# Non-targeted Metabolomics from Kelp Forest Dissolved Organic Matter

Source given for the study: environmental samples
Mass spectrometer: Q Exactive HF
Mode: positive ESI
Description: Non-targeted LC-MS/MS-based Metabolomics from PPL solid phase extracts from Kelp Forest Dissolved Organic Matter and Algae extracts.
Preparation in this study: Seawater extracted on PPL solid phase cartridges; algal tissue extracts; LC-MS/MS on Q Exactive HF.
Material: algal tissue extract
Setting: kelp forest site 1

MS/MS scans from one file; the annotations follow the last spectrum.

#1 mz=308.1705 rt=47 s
{"ions": [[60.0816,7,"C3H10N+"],[84.0447,4,"C4H6NO+"],[85.0291,6,"C4H5O2+"],[87.0446,100,"C4H7O2+"],[89.0239,4,"C3H5O3+"],[99.0444,12,"C5H7O2+"],[101.0602,17,"C5H9O2+"],[102.0553,5,"C4H8NO2+"],[145.0501,7,"C6H9O4+ (C7H17NO3 lost)"],[146.1178,5,"C7H16NO2+ (C6H10O5 lost)"],[186.1490,59,"C10H20NO2+ (C3H6O5 lost)"],[218.8857,7],[308.1705,29,"C13H26NO7+ precursor"]]}
#2 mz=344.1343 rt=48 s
{"ions": [[70.0657,6,"C4H8N+"],[100.0761,19,"C5H10NO+"],[104.1074,4,"C5H14NO+"],[111.0444,4,"C6H7O2+"],[116.0708,4,"C5H10NO2+"],[128.0707,100,"C6H10NO2+"],[138.0551,5,"C7H8NO2+"],[156.0659,6,"C7H10NO3+ (C8H12O5 lost)"],[165.9930,4],[191.9716,22],[217.9517,5],[245.9465,5],[263.9568,6],[326.1243,6,"C15H20NO7+ (H2O lost)"],[344.1345,15,"C15H22NO8+ precursor"]]}
#3 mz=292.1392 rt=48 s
{"ions": [[69.0342,6,"C4H5O+"],[84.0449,24,"C4H6NO+"],[85.0290,12,"C4H5O2+"],[87.0446,75,"C4H7O2+"],[89.0602,4,"C4H9O2+"],[100.0761,19,"C5H10NO+ (C7H12O6 lost)"],[102.0554,8,"C4H8NO2+ (C8H14O5 lost)"],[115.0392,38,"C5H7O3+ (C7H15NO4 lost)"],[117.0550,17,"C5H9O3+ (C7H13NO4 lost)"],[128.0708,100,"C6H10NO2+ (C6H12O5 lost)"],[130.0498,14,"C5H8NO3+ (C7H14O4 lost)"],[142.0862,9,"C7H12NO2+ (C5H10O5 lost)"],[145.0496,5,"C6H9O4+ (C6H13NO3 lost)"],[147.0658,7,"C6H11O4+ (C6H11NO3 lost)"],[186.1122,13,"C9H16NO3+ (C3H6O4 lost)"],[214.1074,6,"C10H16NO4+ (C2H6O3 lost)"],[228.0865,4,"C10H14NO5+ (C2H8O2 lost)"],[232.1183,7,"C10H18NO5+ (C2H4O2 lost)"],[260.1132,7,"C11H18NO6+ (CH4O lost)"],[260.1491,12],[274.1283,4]]}
#4 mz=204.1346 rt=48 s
{"ions": [[57.0454,3,"C2H5N2+ (C6H13NO3 lost)"],[70.0659,3,"C4H8N+ (C4H10N2O3 lost)"],[71.0498,16,"C4H7O+ (C4H11N3O2 lost)"],[71.0610,12,"C3H7N2+ (C5H11NO3 lost)"],[84.0447,2,"C4H6NO+ (C4H12N2O2 lost)"],[85.0290,4,"C4H5O2+ (C4H13N3O lost)"],[88.0875,3,"C3H10N3+ (C5H8O3 lost)"],[99.0441,2,"C5H7O2+ (C3H11N3O lost)"],[117.0550,4,"C5H9O3+ (C3H9N3 lost)"],[126.0550,4,"C6H8NO2+ (C2H10N2O lost)"],[134.0812,14,"C5H12NO3+ (C3H6N2 lost)"],[138.0549,8],[144.0656,5,"C6H10NO3+ (C2H8N2 lost)"],[158.1290,51,"C7H16N3O+ (CH2O2 lost)"],[204.1345,100,"C8H18N3O3+ precursor"]]}
#5 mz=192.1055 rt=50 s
{"ions": [[60.0815,17,"C3H10N+ (C5H8O2S lost)"],[61.0114,6,"C2H5S+ (C6H13NO2 lost)"],[87.0269,12,"C4H7S+ (C4H11NO2 lost)"],[133.0320,100,"C5H9O2S+ (C3H9N lost)"],[192.1051,15,"C8H18NO2S+ precursor"]]}

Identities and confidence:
1 (308.1705): Ion formula probably C13H26NO7+.
2 (344.1343): Ion formula C15H22NO8+; adduct and structure open. Confidence 0.97.
3 (292.1392): C12H22NO7+; most likely C12H21NO7 as [M+H]+. No structure assigned.
4 (204.1346): C8H18N3O3+; most likely C8H17N3O3 as [M+H]+. No structure assigned. Confidence 0.93.
Chance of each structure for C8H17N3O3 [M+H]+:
0.22 CN=C(NC)NCCCC(O)C(=O)O (in silico)
0.78 not listed
5 (192.1055): Ion formula C8H18NO2S+; adduct and structure open. Confidence 0.97.
Chance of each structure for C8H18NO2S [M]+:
0.48 [(1S)-1-carboxy-3-methylsulfanylpropyl]-trimethylazanium, CSCCC(C(=O)O)[N+](C)(C)C
0.52 not listed
